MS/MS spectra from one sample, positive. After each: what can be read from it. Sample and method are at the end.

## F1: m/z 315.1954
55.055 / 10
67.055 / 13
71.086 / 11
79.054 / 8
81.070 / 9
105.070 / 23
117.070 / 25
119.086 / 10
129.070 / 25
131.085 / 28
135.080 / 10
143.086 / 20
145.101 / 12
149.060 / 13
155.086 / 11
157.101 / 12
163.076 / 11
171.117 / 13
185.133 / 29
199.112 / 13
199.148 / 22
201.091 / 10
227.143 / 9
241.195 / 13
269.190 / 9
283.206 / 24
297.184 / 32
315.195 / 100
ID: The ion is C20H27O3+. Estimated probability 0.99. Eluted at 5.3 min.
Peak formulas, by exact mass: 55.055 C4H7+ | 67.055 C5H7+ | 71.086 C5H11+ | 79.054 C6H7+ | 81.070 C6H9+ | 105.070 C8H9+ | 117.070 C9H9+ | 119.086 C9H11+ | 129.070 C10H9+ | 131.085 C10H11+ | 135.080 C9H11O+ | 143.086 C11H11+ | 145.101 C11H13+ | 149.060 C9H9O2+ | 155.086 C12H11+ | 157.101 C12H13+ | 163.076 C10H11O2+ | 171.117 C13H15+ | 185.133 C14H17+ | 199.112 C14H15O+ | 199.148 C15H19+ | 201.091 C13H13O2+ | 227.143 C16H19O+ loss of C4H8O2 | 241.195 C18H25+ loss of C2H2O3 | 269.190 C19H25O+ loss of CH2O2 | 297.184 C20H25O2+ loss of H2O | 315.195 precursor

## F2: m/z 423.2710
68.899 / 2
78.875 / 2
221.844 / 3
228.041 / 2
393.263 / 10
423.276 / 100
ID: No annotation. Eluted at 5.4 min.

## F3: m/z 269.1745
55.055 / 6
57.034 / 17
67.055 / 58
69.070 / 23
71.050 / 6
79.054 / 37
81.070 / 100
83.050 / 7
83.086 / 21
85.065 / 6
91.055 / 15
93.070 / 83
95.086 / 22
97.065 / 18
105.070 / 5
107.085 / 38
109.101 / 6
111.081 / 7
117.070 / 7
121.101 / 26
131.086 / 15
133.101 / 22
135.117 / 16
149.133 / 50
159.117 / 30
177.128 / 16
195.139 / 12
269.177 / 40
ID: The ion is C15H25O4+. Estimated probability 1.00. Eluted at 5.4 min.
Peak formulas, by exact mass: 55.055 C4H7+ | 57.034 C3H5O+ | 67.055 C5H7+ | 69.070 C5H9+ | 71.050 C4H7O+ | 79.054 C6H7+ | 81.070 C6H9+ | 83.050 C5H7O+ | 83.086 C6H11+ | 85.065 C5H9O+ | 91.055 C7H7+ | 93.070 C7H9+ | 95.086 C7H11+ | 97.065 C6H9O+ | 105.070 C8H9+ | 107.085 C8H11+ | 109.101 C8H13+ | 111.081 C7H11O+ | 117.070 C9H9+ | 121.101 C9H13+ | 131.086 C10H11+ | 133.101 C10H13+ | 135.117 C10H15+ | 149.133 C11H17+ | 159.117 C12H15+ | 177.128 C12H17O+ loss of C3H8O3 | 195.139 C12H19O2+ loss of C3H6O2 | 269.177 precursor

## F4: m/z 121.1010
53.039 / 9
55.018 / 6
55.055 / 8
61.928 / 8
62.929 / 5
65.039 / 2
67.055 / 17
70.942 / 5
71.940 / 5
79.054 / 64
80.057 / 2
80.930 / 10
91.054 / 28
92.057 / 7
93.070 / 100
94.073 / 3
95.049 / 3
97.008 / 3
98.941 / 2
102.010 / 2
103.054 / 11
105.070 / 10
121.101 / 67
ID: The ion is C9H13+. Estimated probability 1.00. Eluted at 5.4 min.
Peak formulas, by exact mass: 53.039 C4H5+ loss of C5H8 | 55.055 C4H7+ loss of C5H6 | 67.055 C5H7+ loss of C4H6 | 79.054 C6H7+ loss of C3H6 | 91.054 C7H7+ loss of C2H6 | 93.070 C7H9+ loss of C2H4 | 105.070 C8H9+ loss of CH4 | 121.101 precursor

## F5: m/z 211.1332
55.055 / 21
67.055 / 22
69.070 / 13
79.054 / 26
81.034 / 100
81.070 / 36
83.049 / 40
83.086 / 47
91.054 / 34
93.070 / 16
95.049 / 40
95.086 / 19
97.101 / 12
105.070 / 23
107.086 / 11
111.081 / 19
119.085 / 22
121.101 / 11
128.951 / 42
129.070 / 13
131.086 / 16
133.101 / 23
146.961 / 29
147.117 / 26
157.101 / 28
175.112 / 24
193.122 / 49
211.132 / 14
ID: The ion is C12H19O3+. Estimated probability 1.00. Eluted at 5.4 min.
Peak formulas, by exact mass: 55.055 C4H7+ | 67.055 C5H7+ | 69.070 C5H9+ | 79.054 C6H7+ | 81.034 C5H5O+ | 81.070 C6H9+ | 83.049 C5H7O+ | 83.086 C6H11+ | 91.054 C7H7+ | 93.070 C7H9+ | 95.049 C6H7O+ | 95.086 C7H11+ | 97.101 C7H13+ | 105.070 C8H9+ | 107.086 C8H11+ | 111.081 C7H11O+ | 119.085 C9H11+ loss of C3H8O3 | 121.101 C9H13+ loss of C3H6O3 | 129.070 C10H9+ loss of C2H10O3 | 131.086 C10H11+ loss of C2H8O3 | 133.101 C10H13+ loss of C2H6O3 | 147.117 C11H15+ loss of CH2O2 + H2O | 157.101 C12H13+ loss of 3 H2O | 175.112 C12H15O+ loss of 2 H2O | 193.122 C12H17O2+ loss of H2O | 211.132 precursor

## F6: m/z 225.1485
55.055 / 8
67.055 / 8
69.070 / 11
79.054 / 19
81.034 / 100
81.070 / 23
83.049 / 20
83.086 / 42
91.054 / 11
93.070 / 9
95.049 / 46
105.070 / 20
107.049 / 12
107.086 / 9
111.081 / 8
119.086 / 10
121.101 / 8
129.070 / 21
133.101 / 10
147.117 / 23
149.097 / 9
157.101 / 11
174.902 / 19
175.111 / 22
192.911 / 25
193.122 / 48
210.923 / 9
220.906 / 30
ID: Ion C13H21O3+, likely [M+H]+ of C13H20O3; structure open. Estimated probability 0.98. Eluted at 5.5 min.
Peak formulas, by exact mass: 55.055 C4H7+ | 67.055 C5H7+ | 69.070 C5H9+ | 79.054 C6H7+ | 81.034 C5H5O+ | 81.070 C6H9+ | 83.049 C5H7O+ | 83.086 C6H11+ | 91.054 C7H7+ | 93.070 C7H9+ | 95.049 C6H7O+ | 105.070 C8H9+ | 107.049 C7H7O+ | 107.086 C8H11+ | 111.081 C7H11O+ | 119.086 C9H11+ | 121.101 C9H13+ | 129.070 C10H9+ loss of C3H12O3 | 133.101 C10H13+ loss of C3H8O3 | 147.117 C11H15+ loss of C2H6O3 | 149.097 C10H13O+ loss of C3H8O2 | 157.101 C12H13+ loss of CH8O3 | 175.111 C12H15O+ loss of CH6O2 | 193.122 C12H17O2+ loss of CH4O
Chance of each structure for C13H20O3 [M+H]+: 0.28 methyl 8-(furan-2-yl)octanoate, COC(=O)CCCCCCCc1ccco1 | 0.04 1-(furan-2-yl)-6-methoxy-6-methylheptan-3-one, COC(C)(C)CCC(=O)CCc1ccco1 | 0.68 other

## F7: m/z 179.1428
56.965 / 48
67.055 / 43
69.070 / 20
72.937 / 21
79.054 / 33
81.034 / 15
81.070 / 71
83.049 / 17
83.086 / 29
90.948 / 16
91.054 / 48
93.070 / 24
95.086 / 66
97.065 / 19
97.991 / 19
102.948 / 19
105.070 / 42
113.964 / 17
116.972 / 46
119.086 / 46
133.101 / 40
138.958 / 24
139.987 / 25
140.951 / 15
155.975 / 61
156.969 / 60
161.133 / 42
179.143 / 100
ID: The ion is C12H19O+. Estimated probability 1.00. Eluted at 5.5 min.
Peak formulas, by exact mass: 67.055 C5H7+ | 69.070 C5H9+ | 79.054 C6H7+ | 81.034 C5H5O+ loss of C7H14 | 81.070 C6H9+ loss of C6H10O | 83.049 C5H7O+ loss of C7H12 | 83.086 C6H11+ loss of C6H8O | 91.054 C7H7+ loss of C5H12O | 93.070 C7H9+ loss of C5H10O | 95.086 C7H11+ loss of C5H8O | 97.065 C6H9O+ loss of C6H10 | 105.070 C8H9+ loss of C4H10O | 119.086 C9H11+ loss of C3H8O | 133.101 C10H13+ loss of C2H6O | 161.133 C12H17+ loss of H2O | 179.143 precursor

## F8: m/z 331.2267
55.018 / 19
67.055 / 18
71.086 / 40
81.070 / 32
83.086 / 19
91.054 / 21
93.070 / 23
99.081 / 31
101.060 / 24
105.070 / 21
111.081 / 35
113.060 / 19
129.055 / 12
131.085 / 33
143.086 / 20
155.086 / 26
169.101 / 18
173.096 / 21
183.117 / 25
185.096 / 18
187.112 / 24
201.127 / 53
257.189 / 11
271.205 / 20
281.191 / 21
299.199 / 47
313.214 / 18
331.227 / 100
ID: The ion is C21H31O3+. Estimated probability 1.00. Eluted at 5.5 min.
Peak formulas, by exact mass: 55.018 C3H3O+ | 67.055 C5H7+ | 71.086 C5H11+ | 81.070 C6H9+ | 83.086 C6H11+ | 91.054 C7H7+ | 93.070 C7H9+ | 99.081 C6H11O+ | 101.060 C5H9O2+ | 105.070 C8H9+ | 111.081 C7H11O+ | 113.060 C6H9O2+ | 129.055 C6H9O3+ | 131.085 C10H11+ | 143.086 C11H11+ | 155.086 C12H11+ | 169.101 C13H13+ | 173.096 C12H13O+ | 183.117 C14H15+ | 185.096 C13H13O+ | 187.112 C13H15O+ | 201.127 C14H17O+ | 257.189 C18H25O+ loss of C3H6O2 | 271.205 C19H27O+ loss of C2H4O2 | 281.191 C20H25O+ loss of CH6O2 | 331.227 precursor

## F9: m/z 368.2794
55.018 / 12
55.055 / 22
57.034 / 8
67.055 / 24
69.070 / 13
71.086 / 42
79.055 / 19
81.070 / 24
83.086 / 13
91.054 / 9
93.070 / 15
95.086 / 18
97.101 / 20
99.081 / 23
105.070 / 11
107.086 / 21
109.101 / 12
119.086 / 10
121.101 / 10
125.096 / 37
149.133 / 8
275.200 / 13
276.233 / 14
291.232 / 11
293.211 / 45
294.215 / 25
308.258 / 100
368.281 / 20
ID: The ion is C21H38NO4+. Estimated probability 0.98. Eluted at 5.5 min.
Peak formulas, by exact mass: 55.018 C3H3O+ | 55.055 C4H7+ | 57.034 C3H5O+ | 67.055 C5H7+ | 69.070 C5H9+ | 71.086 C5H11+ | 79.055 C6H7+ | 81.070 C6H9+ | 83.086 C6H11+ | 91.054 C7H7+ | 93.070 C7H9+ | 95.086 C7H11+ | 97.101 C7H13+ | 99.081 C6H11O+ | 105.070 C8H9+ | 107.086 C8H11+ | 109.101 C8H13+ | 119.086 C9H11+ | 121.101 C9H13+ | 125.096 C8H13O+ | 149.133 C11H17+ | 275.200 C18H27O2+ loss of C3H11NO2 | 276.233 C18H30NO+ loss of C3H8O3 | 291.232 C19H31O2+ loss of C2H7NO2 | 293.211 C18H29O3+ loss of C3H9NO | 308.258 C19H34NO2+ loss of C2H4O2 | 368.281 precursor

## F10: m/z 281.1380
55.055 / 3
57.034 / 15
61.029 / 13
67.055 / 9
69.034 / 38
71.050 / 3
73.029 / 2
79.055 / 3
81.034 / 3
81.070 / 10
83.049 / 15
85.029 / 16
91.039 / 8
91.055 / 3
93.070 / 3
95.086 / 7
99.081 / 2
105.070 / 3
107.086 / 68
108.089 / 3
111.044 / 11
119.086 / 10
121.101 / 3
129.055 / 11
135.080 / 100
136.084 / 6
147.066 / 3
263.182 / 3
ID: The ion is C15H21O5+. Estimated probability 1.00. Eluted at 5.6 min.
Peak formulas, by exact mass: 57.034 C3H5O+ | 61.029 C2H5O2+ | 67.055 C5H7+ | 69.034 C4H5O+ | 81.070 C6H9+ | 83.049 C5H7O+ | 85.029 C4H5O2+ | 91.039 C3H7O3+ | 95.086 C7H11+ | 107.086 C8H11+ | 111.044 C6H7O2+ | 119.086 C9H11+ | 129.055 C6H9O3+ | 135.080 C9H11O+
Chance of each structure for C15H22O6 [M+H-H2O]+: 0.27 Cc1ccc(C2OC(CO)C(O)C(C(O)CO)O2)cc1C | 0.09 Cc1ccc(C2OCC(O)C(C(O)C(O)CO)O2)cc1C | 0.07 Cc1ccc(C2OCC(O)C(C(O)C(O)CO)O2)c(C)c1 | 0.57 other

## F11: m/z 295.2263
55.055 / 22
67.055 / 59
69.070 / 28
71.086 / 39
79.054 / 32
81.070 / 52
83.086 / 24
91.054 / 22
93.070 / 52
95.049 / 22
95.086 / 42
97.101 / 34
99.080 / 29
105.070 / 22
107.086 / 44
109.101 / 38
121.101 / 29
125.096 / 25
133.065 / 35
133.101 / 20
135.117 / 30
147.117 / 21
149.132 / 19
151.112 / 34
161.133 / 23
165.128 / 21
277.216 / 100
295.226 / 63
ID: The ion is C18H31O3+. Estimated probability 1.00. Eluted at 5.6 min.
Peak formulas, by exact mass: 55.055 C4H7+ | 67.055 C5H7+ | 69.070 C5H9+ | 71.086 C5H11+ | 79.054 C6H7+ | 81.070 C6H9+ | 83.086 C6H11+ | 91.054 C7H7+ | 93.070 C7H9+ | 95.049 C6H7O+ | 95.086 C7H11+ | 97.101 C7H13+ | 99.080 C6H11O+ | 105.070 C8H9+ | 107.086 C8H11+ | 109.101 C8H13+ | 121.101 C9H13+ | 125.096 C8H13O+ | 133.065 C9H9O+ | 133.101 C10H13+ | 135.117 C10H15+ | 147.117 C11H15+ | 149.132 C11H17+ | 151.112 C10H15O+ | 161.133 C12H17+ | 165.128 C11H17O+ | 277.216 C18H29O2+ loss of H2O | 295.226 precursor

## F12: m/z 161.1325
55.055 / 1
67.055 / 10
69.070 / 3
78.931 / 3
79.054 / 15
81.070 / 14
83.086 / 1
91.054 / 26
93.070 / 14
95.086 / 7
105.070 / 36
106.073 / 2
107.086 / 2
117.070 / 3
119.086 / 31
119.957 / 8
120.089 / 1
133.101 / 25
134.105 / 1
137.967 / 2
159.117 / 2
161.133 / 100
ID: The ion is C12H17+. Estimated probability 0.99. Eluted at 5.6 min.
Peak formulas, by exact mass: 67.055 C5H7+ loss of C7H10 | 69.070 C5H9+ loss of C7H8 | 79.054 C6H7+ loss of C6H10 | 81.070 C6H9+ loss of C6H8 | 91.054 C7H7+ loss of C5H10 | 93.070 C7H9+ loss of C5H8 | 95.086 C7H11+ loss of C5H6 | 105.070 C8H9+ loss of C4H8 | 107.086 C8H11+ loss of C4H6 | 117.070 C9H9+ loss of C3H8 | 119.086 C9H11+ loss of C3H6 | 133.101 C10H13+ loss of C2H4 | 161.133 precursor

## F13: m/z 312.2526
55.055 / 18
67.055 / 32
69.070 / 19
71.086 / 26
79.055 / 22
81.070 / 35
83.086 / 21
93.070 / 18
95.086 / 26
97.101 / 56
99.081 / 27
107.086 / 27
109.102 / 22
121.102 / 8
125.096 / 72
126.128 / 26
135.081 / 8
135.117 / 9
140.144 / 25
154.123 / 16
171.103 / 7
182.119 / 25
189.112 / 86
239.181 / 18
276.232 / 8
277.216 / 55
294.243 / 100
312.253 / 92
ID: The ion is C18H34NO3+. Estimated probability 0.97. Eluted at 5.6 min.
Peak formulas, by exact mass: 55.055 C4H7+ | 67.055 C5H7+ | 69.070 C5H9+ | 71.086 C5H11+ | 79.055 C6H7+ | 81.070 C6H9+ | 83.086 C6H11+ | 93.070 C7H9+ | 95.086 C7H11+ | 97.101 C7H13+ | 99.081 C6H11O+ | 107.086 C8H11+ | 109.102 C8H13+ | 121.102 C9H13+ | 125.096 C8H13O+ | 126.128 C8H16N+ | 135.081 C9H11O+ | 135.117 C10H15+ | 140.144 C9H18N+ | 154.123 C9H16NO+ | 182.119 C10H16NO2+ | 276.232 C18H30NO+ loss of 2 H2O | 277.216 C18H29O2+ loss of H2O + NH3 | 294.243 C18H32NO2+ loss of H2O | 312.253 precursor

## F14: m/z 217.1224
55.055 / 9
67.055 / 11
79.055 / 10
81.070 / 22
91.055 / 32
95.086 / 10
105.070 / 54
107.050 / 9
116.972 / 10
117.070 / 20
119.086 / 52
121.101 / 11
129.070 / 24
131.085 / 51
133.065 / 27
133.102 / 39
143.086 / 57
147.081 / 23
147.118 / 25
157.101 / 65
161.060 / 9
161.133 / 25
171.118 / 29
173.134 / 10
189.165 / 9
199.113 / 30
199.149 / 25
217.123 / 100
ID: The ion is C14H17O2+. Estimated probability 1.00. Eluted at 5.6 min.
Peak formulas, by exact mass: 55.055 C4H7+ | 67.055 C5H7+ | 79.055 C6H7+ | 81.070 C6H9+ | 91.055 C7H7+ | 95.086 C7H11+ | 105.070 C8H9+ | 107.050 C7H7O+ | 117.070 C9H9+ | 119.086 C9H11+ loss of C5H6O2 | 121.101 C9H13+ loss of C5H4O2 | 129.070 C10H9+ loss of C4H8O2 | 131.085 C10H11+ loss of C4H6O2 | 133.065 C9H9O+ loss of C5H8O | 133.102 C10H13+ loss of C4H4O2 | 143.086 C11H11+ loss of C3H6O2 | 147.081 C10H11O+ loss of C4H6O | 147.118 C11H15+ loss of C3H2O2 | 157.101 C12H13+ loss of C2H4O2 | 161.060 C10H9O2+ loss of C4H8 | 161.133 C12H17+ loss of C2O2 | 171.118 C13H15+ loss of CH2O2 | 199.113 C14H15O+ loss of H2O | 217.123 precursor

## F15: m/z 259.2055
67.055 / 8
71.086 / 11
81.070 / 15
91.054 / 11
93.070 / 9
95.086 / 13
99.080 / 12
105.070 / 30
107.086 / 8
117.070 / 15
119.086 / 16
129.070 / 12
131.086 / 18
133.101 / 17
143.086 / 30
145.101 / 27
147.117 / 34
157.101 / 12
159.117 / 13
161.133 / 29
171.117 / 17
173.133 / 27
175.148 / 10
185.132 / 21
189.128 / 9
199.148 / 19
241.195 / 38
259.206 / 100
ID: The ion is C18H27O+. Class: Fatty Acyls. Estimated probability 1.00. Eluted at 5.6 min.
Peak formulas, by exact mass: 67.055 C5H7+ | 71.086 C5H11+ | 81.070 C6H9+ | 91.054 C7H7+ | 93.070 C7H9+ | 95.086 C7H11+ | 99.080 C6H11O+ | 105.070 C8H9+ | 107.086 C8H11+ | 117.070 C9H9+ | 119.086 C9H11+ | 129.070 C10H9+ | 131.086 C10H11+ | 133.101 C10H13+ | 143.086 C11H11+ | 145.101 C11H13+ | 147.117 C11H15+ | 157.101 C12H13+ | 159.117 C12H15+ | 161.133 C12H17+ loss of C6H10O | 171.117 C13H15+ loss of C5H12O | 173.133 C13H17+ loss of C5H10O | 175.148 C13H19+ loss of C5H8O | 185.132 C14H17+ loss of C4H10O | 189.128 C13H17O+ loss of C5H10 | 199.148 C15H19+ loss of C3H8O | 241.195 C18H25+ loss of H2O | 259.206 precursor

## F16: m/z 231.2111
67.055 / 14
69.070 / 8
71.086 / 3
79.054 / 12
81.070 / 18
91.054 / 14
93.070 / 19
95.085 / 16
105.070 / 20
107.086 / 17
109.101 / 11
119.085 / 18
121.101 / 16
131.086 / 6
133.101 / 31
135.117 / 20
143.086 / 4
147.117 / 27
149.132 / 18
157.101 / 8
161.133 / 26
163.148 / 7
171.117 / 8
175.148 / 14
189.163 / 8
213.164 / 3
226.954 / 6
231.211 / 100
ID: The ion is C17H27+. Estimated probability 1.00. Eluted at 5.6 min.
Peak formulas, by exact mass: 67.055 C5H7+ | 69.070 C5H9+ | 71.086 C5H11+ | 79.054 C6H7+ | 81.070 C6H9+ | 91.054 C7H7+ | 93.070 C7H9+ | 95.085 C7H11+ | 105.070 C8H9+ | 107.086 C8H11+ | 109.101 C8H13+ | 119.085 C9H11+ | 121.101 C9H13+ | 131.086 C10H11+ | 133.101 C10H13+ loss of C7H14 | 135.117 C10H15+ loss of C7H12 | 147.117 C11H15+ loss of C6H12 | 149.132 C11H17+ loss of C6H10 | 161.133 C12H17+ loss of C5H10 | 163.148 C12H19+ loss of C5H8 | 175.148 C13H19+ loss of C4H8 | 189.163 C14H21+ loss of C3H6 | 231.211 precursor

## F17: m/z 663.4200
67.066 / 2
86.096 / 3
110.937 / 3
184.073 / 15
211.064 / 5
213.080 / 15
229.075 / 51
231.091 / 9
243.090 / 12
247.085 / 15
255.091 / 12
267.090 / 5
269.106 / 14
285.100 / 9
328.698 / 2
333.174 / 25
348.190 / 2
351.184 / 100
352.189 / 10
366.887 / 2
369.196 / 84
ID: No annotation. Eluted at 5.6 min.

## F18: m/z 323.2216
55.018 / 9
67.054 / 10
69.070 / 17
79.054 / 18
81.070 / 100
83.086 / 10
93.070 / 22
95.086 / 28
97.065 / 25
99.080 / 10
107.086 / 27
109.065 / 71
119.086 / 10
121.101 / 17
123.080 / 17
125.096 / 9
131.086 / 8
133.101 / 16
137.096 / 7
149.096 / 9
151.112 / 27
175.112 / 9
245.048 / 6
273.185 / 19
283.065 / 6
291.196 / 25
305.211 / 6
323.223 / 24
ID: The ion is C19H31O4+. Estimated probability 1.00. Eluted at 5.6 min.
Peak formulas, by exact mass: 55.018 C3H3O+ | 67.054 C5H7+ | 69.070 C5H9+ | 79.054 C6H7+ | 81.070 C6H9+ | 83.086 C6H11+ | 93.070 C7H9+ | 95.086 C7H11+ | 97.065 C6H9O+ | 99.080 C6H11O+ | 107.086 C8H11+ | 109.065 C7H9O+ | 119.086 C9H11+ | 121.101 C9H13+ | 123.080 C8H11O+ | 125.096 C8H13O+ | 131.086 C10H11+ | 133.101 C10H13+ | 137.096 C9H13O+ | 149.096 C10H13O+ | 151.112 C10H15O+ | 175.112 C12H15O+ | 273.185 C18H25O2+ loss of CH6O2 | 291.196 C18H27O3+ loss of CH4O | 305.211 C19H29O3+ loss of H2O | 323.223 precursor

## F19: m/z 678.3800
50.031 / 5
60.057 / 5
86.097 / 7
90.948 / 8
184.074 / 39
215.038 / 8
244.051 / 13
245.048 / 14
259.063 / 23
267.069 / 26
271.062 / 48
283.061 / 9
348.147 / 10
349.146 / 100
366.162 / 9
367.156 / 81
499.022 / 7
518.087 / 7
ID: Not annotated. Eluted at 5.6 min.

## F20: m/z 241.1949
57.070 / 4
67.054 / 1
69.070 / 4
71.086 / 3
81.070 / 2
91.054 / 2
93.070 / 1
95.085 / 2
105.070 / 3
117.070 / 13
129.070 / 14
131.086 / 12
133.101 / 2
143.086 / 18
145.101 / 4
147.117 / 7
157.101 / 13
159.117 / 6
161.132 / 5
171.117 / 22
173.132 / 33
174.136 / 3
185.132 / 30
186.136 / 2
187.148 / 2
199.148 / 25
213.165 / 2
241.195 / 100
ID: The ion is C18H25+. Estimated probability 0.99. Co-elutes with F15, which gives this ion as a fragment: possibly formed in the source. Eluted at 5.6 min.
Peak formulas, by exact mass: 57.070 C4H9+ | 69.070 C5H9+ | 71.086 C5H11+ | 81.070 C6H9+ | 91.054 C7H7+ | 95.085 C7H11+ | 105.070 C8H9+ | 117.070 C9H9+ | 129.070 C10H9+ | 131.086 C10H11+ | 133.101 C10H13+ | 143.086 C11H11+ loss of C7H14 | 145.101 C11H13+ loss of C7H12 | 147.117 C11H15+ loss of C7H10 | 157.101 C12H13+ loss of C6H12 | 159.117 C12H15+ loss of C6H10 | 161.132 C12H17+ loss of C6H8 | 171.117 C13H15+ loss of C5H10 | 173.132 C13H17+ loss of C5H8 | 185.132 C14H17+ loss of C4H8 | 187.148 C14H19+ loss of C4H6 | 199.148 C15H19+ loss of C3H6 | 213.165 C16H21+ loss of C2H4 | 241.195 precursor

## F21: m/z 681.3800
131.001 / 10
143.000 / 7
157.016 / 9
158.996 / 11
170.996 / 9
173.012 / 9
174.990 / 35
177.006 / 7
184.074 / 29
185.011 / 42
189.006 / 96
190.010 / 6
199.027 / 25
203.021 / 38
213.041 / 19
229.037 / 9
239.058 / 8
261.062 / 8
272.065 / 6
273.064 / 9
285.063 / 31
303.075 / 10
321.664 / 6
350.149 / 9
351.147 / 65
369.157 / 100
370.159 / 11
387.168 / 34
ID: Unknown. Eluted at 5.6 min.

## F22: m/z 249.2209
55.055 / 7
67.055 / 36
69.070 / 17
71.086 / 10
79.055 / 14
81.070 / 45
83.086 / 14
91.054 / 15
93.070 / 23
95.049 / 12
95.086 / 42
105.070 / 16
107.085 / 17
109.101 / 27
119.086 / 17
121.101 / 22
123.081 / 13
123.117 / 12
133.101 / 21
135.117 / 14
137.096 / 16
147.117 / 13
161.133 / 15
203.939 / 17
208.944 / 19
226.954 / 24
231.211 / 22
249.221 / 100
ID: The ion is C17H29O+. Estimated probability 1.00. Eluted at 5.6 min.
Peak formulas, by exact mass: 55.055 C4H7+ | 67.055 C5H7+ | 69.070 C5H9+ | 71.086 C5H11+ | 79.055 C6H7+ | 81.070 C6H9+ | 83.086 C6H11+ | 91.054 C7H7+ | 93.070 C7H9+ | 95.049 C6H7O+ | 95.086 C7H11+ | 105.070 C8H9+ | 107.085 C8H11+ | 109.101 C8H13+ | 119.086 C9H11+ | 121.101 C9H13+ | 123.081 C8H11O+ | 123.117 C9H15+ | 133.101 C10H13+ | 135.117 C10H15+ | 137.096 C9H13O+ | 147.117 C11H15+ | 161.133 C12H17+ loss of C5H12O | 231.211 C17H27+ loss of H2O | 249.221 precursor

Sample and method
Sample origin: Mus musculus
Acquired on: Q Exactive
Sex: female
Method: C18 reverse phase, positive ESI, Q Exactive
Extract: methanol-water (1:1)
Material: kidney
Project: ABX 3D Mouse Plates 17-21
Keywords: Antibiotics, mouse models
Repository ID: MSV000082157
